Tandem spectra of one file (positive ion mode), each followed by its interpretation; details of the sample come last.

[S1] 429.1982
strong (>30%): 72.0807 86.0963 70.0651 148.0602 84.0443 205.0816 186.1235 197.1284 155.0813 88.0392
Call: C18H29N4O8+; most likely C18H28N4O8 as [M+H]+. No structure assigned. Confidence 0.97. Observed at 3.8 min.
Peak formulas, by exact mass: 70.0651 = C4H8N+ | 72.0807 = C4H10N+ | 84.0443 = C4H6NO+ | 86.0963 = C5H12N+ | 88.0392 = C3H6NO2+ | 148.0602 = C5H10NO4+ | 155.0813 = C7H11N2O2+ | 186.1235 = C8H16N3O2+ | 197.1284 = C10H17N2O2+ | 205.0816 = C7H13N2O5+

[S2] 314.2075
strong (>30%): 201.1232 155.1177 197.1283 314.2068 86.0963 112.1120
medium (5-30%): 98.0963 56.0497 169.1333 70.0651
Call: C15H28N3O4+; most likely C15H27N3O4 as [M+H]+. No structure assigned. Confidence 0.79. Observed at 3.9 min.
Peak formulas, by exact mass: 56.0497 = C3H6N+ | 70.0651 = C4H8N+ | 86.0963 = C5H12N+ | 98.0963 = C6H12N+ | 112.1120 = C7H14N+ | 155.1177 = C8H15N2O+ | 169.1333 = C9H17N2O+ | 197.1283 = C10H17N2O2+ | 201.1232 = C9H17N2O3+ | 314.2068 = C15H28N3O4+ (precursor)

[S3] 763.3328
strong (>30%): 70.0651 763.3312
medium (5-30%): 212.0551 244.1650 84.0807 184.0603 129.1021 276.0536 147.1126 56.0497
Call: The ion is C35H51N6O11S+. Confidence 0.91. Observed at 4.0 min.
Peak formulas, by exact mass: 56.0497 = C3H6N+ | 70.0651 = C4H8N+ | 84.0807 = C5H10N+ | 129.1021 = C6H13N2O+ | 147.1126 = C6H15N2O2+ | 184.0603 = C8H10NO4+ | 212.0551 = C9H10NO5+ | 244.1650 = C11H22N3O3+ | 276.0536 = C10H14NO6S+ | 763.3312 = C35H51N6O11S+ (precursor)

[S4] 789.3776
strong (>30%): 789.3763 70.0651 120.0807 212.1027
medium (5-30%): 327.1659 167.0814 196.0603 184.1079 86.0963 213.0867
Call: The ion is C36H53N8O12+. Confidence 0.98. Observed at 4.0 min.
Peak formulas, by exact mass: 70.0651 = C4H8N+ | 86.0963 = C5H12N+ | 120.0807 = C8H10N+ | 167.0814 = C8H11N2O2+ | 184.1079 = C8H14N3O2+ | 196.0603 = C9H10NO4+ | 212.1027 = C9H14N3O3+ | 213.0867 = C9H13N2O4+ | 327.1659 = C14H23N4O5+ | 789.3763 = C36H53N8O12+ (precursor)

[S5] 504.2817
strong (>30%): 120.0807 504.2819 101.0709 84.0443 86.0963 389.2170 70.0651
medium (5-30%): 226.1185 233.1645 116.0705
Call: C25H38N5O6+; most likely C25H37N5O6 as [M+H]+. No structure assigned. Confidence 1.00. Observed at 4.0 min.
Chance of each structure for C25H37N5O6 [M+H]+: CC(C)CC(NC(=O)C(N)Cc1ccccc1)C(=O)NC(CCC(N)=O)C(=O)N1CCCC1C(=O)O (in silico): 0.19 | none of these: 0.81
Peak formulas, by exact mass: 70.0651 = C4H8N+ | 84.0443 = C4H6NO+ | 86.0963 = C5H12N+ | 101.0709 = C4H9N2O+ | 116.0705 = C5H10NO2+ | 120.0807 = C8H10N+ | 226.1185 = C10H16N3O3+ | 233.1645 = C14H21N2O+ | 389.2170 = C20H29N4O4+ | 504.2819 = C25H38N5O6+ (precursor)

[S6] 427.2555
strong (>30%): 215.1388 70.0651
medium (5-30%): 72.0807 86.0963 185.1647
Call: C20H35N4O6+; most likely C20H34N4O6 as [M+H]+. No structure assigned. Confidence 0.99. Observed at 4.2 min.
Peak formulas, by exact mass: 70.0651 = C4H8N+ | 72.0807 = C4H10N+ | 86.0963 = C5H12N+ | 185.1647 = C10H21N2O+ | 215.1388 = C10H19N2O3+

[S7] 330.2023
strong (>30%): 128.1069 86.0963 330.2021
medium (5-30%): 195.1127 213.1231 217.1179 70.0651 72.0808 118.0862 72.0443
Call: C15H28N3O5+; most likely C15H27N3O5 as [M+H]+. No structure assigned. Confidence 0.86. Observed at 4.2 min.
Peak formulas, by exact mass: 70.0651 = C4H8N+ | 72.0443 = C3H6NO+ | 72.0808 = C4H10N+ | 86.0963 = C5H12N+ | 118.0862 = C5H12NO2+ | 128.1069 = C7H14NO+ | 195.1127 = C10H15N2O2+ | 213.1231 = C10H17N2O3+ | 217.1179 = C9H17N2O4+ | 330.2021 = C15H28N3O5+ (precursor)

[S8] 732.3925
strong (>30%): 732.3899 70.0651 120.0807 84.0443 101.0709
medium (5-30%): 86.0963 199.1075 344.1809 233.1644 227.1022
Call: The ion is C35H54N7O10+. Confidence 0.94. Observed at 4.2 min.
Peak formulas, by exact mass: 70.0651 = C4H8N+ | 84.0443 = C4H6NO+ | 86.0963 = C5H12N+ | 101.0709 = C4H9N2O+ | 120.0807 = C8H10N+ | 199.1075 = C9H15N2O3+ | 227.1022 = C10H15N2O4+ | 233.1644 = C14H21N2O+ | 344.1809 = C15H26N3O6+ | 732.3899 = C35H54N7O10+ (precursor)

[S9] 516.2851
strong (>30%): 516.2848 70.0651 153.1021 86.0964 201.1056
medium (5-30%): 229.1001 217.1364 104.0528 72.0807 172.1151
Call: C23H42N5O6S+; most likely C23H41N5O6S as [M+H]+. No structure assigned. Confidence 0.98. Observed at 4.2 min.
Chance of each structure for C23H41N5O6S [M+H]+: CSCCC(NC(=O)C1CCCN1)C(=O)NC(CC(C)C)C(=O)NCC(=O)NC(C(=O)O)C(C)C (in silico): 0.13 | CCC(C)C(NC(=O)C(CCSC)NC(=O)C1CCCN1)C(=O)NCC(=O)NC(C(=O)O)C(C)C (in silico): 0.03 | none of these: 0.84
Peak formulas, by exact mass: 70.0651 = C4H8N+ | 72.0807 = C4H10N+ | 86.0964 = C5H12N+ | 104.0528 = C4H10NS+ | 153.1021 = C8H13N2O+ | 172.1151 = C9H18NS+ | 201.1056 = C9H17N2OS+ | 217.1364 = C10H21N2OS+ | 516.2848 = C23H42N5O6S+ (precursor)

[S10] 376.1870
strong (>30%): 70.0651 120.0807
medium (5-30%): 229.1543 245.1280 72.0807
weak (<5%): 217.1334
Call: C19H26N3O5+; most likely C19H25N3O5 as [M+H]+. No structure assigned. Confidence 0.95. Observed at 4.4 min.
Peak formulas, by exact mass: 70.0651 = C4H8N+ | 72.0807 = C4H10N+ | 120.0807 = C8H10N+ | 217.1334 = C13H17N2O+ | 229.1543 = C11H21N2O3+ | 245.1280 = C14H17N2O2+

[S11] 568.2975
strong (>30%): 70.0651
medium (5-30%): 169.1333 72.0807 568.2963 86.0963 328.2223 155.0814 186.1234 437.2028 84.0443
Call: C26H42N5O9+; most likely C26H41N5O9 as [M+H]+. No structure assigned. Confidence 0.71. Observed at 4.4 min.
Peak formulas, by exact mass: 70.0651 = C4H8N+ | 72.0807 = C4H10N+ | 84.0443 = C4H6NO+ | 86.0963 = C5H12N+ | 155.0814 = C7H11N2O2+ | 169.1333 = C9H17N2O+ | 186.1234 = C8H16N3O2+ | 328.2223 = C16H30N3O4+ | 437.2028 = C20H29N4O7+ | 568.2963 = C26H42N5O9+ (precursor)

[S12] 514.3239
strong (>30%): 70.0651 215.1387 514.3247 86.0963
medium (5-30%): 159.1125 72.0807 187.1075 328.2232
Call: C24H44N5O7+; most likely C24H43N5O7 as [M+H]+. No structure assigned. Likely class: Polypeptides. Confidence 0.98. Observed at 4.4 min.
Peak formulas, by exact mass: 70.0651 = C4H8N+ | 72.0807 = C4H10N+ | 86.0963 = C5H12N+ | 159.1125 = C7H15N2O2+ | 187.1075 = C8H15N2O3+ | 215.1387 = C10H19N2O3+ | 328.2232 = C16H30N3O4+ | 514.3247 = C24H44N5O7+ (precursor)

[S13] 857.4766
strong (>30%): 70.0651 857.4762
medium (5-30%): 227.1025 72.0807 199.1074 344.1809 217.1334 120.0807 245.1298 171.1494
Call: The ion is C42H65N8O11+. Likely class: Carboxylic acids and derivatives. Confidence 0.93. Observed at 4.7 min.
Peak formulas, by exact mass: 70.0651 = C4H8N+ | 72.0807 = C4H10N+ | 120.0807 = C8H10N+ | 171.1494 = C9H19N2O+ | 199.1074 = C9H15N2O3+ | 217.1334 = C13H17N2O+ | 227.1025 = C10H15N2O4+ | 344.1809 = C15H26N3O6+ | 857.4762 = C42H65N8O11+ (precursor)

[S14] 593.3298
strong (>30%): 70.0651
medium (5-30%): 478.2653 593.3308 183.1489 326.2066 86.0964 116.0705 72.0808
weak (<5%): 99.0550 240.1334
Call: C28H45N6O8+; most likely C28H44N6O8 as [M+H]+. No structure assigned. Confidence 0.99. Observed at 4.8 min.
Peak formulas, by exact mass: 70.0651 = C4H8N+ | 72.0808 = C4H10N+ | 86.0964 = C5H12N+ | 99.0550 = C4H7N2O+ | 116.0705 = C5H10NO2+ | 183.1489 = C10H19N2O+ | 240.1334 = C11H18N3O3+ | 326.2066 = C16H28N3O4+ | 478.2653 = C23H36N5O6+ | 593.3308 = C28H45N6O8+ (precursor)

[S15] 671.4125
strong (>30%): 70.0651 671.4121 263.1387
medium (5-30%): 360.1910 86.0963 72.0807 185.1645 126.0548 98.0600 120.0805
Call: C35H55N6O7+; most likely C35H54N6O7 as [M+H]+. No structure assigned. Confidence 0.91. Observed at 4.9 min.
Peak formulas, by exact mass: 70.0651 = C4H8N+ | 72.0807 = C4H10N+ | 86.0963 = C5H12N+ | 98.0600 = C5H8NO+ | 120.0805 = C8H10N+ | 126.0548 = C6H8NO2+ | 185.1645 = C10H21N2O+ | 263.1387 = C14H19N2O3+ | 360.1910 = C19H26N3O4+ | 671.4121 = C35H55N6O7+ (precursor)

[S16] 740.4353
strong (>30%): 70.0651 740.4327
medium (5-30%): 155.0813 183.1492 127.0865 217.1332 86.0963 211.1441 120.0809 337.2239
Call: C38H58N7O8+; most likely C38H57N7O8 as [M+H]+. No structure assigned. Confidence 0.97. Observed at 4.9 min.
Peak formulas, by exact mass: 70.0651 = C4H8N+ | 86.0963 = C5H12N+ | 120.0809 = C8H10N+ | 127.0865 = C6H11N2O+ | 155.0813 = C7H11N2O2+ | 183.1492 = C10H19N2O+ | 211.1441 = C11H19N2O2+ | 217.1332 = C13H17N2O+ | 337.2239 = C17H29N4O3+ | 740.4327 = C38H58N7O8+ (precursor)

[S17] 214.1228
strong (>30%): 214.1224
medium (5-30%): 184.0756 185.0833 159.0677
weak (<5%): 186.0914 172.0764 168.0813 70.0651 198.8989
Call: Formula only (level 4): C14H15NO, [M+H]+. Observed at 5.0 min.
Peak formulas, by exact mass: 70.0651 = C4H8N+ | 159.0677 = C10H9NO+• | 168.0813 = C12H10N+ (C2H6O lost) | 172.0764 = C11H10NO+ (C3H6 lost) | 184.0756 = C12H10NO+ (C2H6 lost) | 185.0833 = C12H11NO+• | 186.0914 = C12H12NO+ (C2H4 lost) | 214.1224 = C14H16NO+ (precursor)

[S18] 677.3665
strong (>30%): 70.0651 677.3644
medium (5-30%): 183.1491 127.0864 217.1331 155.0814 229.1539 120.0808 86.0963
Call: C36H49N6O7+; most likely C36H48N6O7 as [M+H]+. No structure assigned. Confidence 0.98. Observed at 5.0 min.
Peak formulas, by exact mass: 70.0651 = C4H8N+ | 86.0963 = C5H12N+ | 120.0808 = C8H10N+ | 127.0864 = C6H11N2O+ | 155.0814 = C7H11N2O2+ | 183.1491 = C10H19N2O+ | 217.1331 = C13H17N2O+ | 229.1539 = C11H21N2O3+ | 677.3644 = C36H49N6O7+ (precursor)

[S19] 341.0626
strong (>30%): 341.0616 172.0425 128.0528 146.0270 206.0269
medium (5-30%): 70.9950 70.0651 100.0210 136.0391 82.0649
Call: C14H17N2O4S2+; most likely C14H16N2O4S2 as [M+H]+. No structure assigned. Confidence 0.98. Observed at 5.1 min.
Peak formulas, by exact mass: 70.0651 = C4H8N+ | 70.9950 = C3H3S+ | 82.0649 = C5H8N+ | 100.0210 = C4H6NS+ | 128.0528 = C6H10NS+ | 136.0391 = C7H6NO2+ | 146.0270 = C5H8NO2S+ | 172.0425 = C7H10NO2S+ | 206.0269 = C10H8NO2S+ | 341.0616 = C14H17N2O4S2+ (precursor)

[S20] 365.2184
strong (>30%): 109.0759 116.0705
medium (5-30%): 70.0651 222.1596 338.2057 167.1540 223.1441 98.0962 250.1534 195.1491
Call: C18H29N4O4+; most likely C18H28N4O4 as [M+H]+. No structure assigned. Confidence 0.93. Observed at 5.1 min.
Peak formulas, by exact mass: 70.0651 = C4H8N+ | 98.0962 = C6H12N+ | 109.0759 = C6H9N2+ | 116.0705 = C5H10NO2+ | 167.1540 = C10H19N2+ | 195.1491 = C11H19N2O+ | 222.1596 = C12H20N3O+ | 223.1441 = C12H19N2O2+

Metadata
Organism: Pseudomonas aeruginosa
Acquired on: Q Exactive
Run details: medium: Lysogeny Broth (LB); health: cystic fibrosis clinical isolate; material: culture; strain: isolate VVP77; extract: ethanol
Study: P aeruginosa specialized metabolome
Tags: cystic fibrosis, pseudomonas
Repository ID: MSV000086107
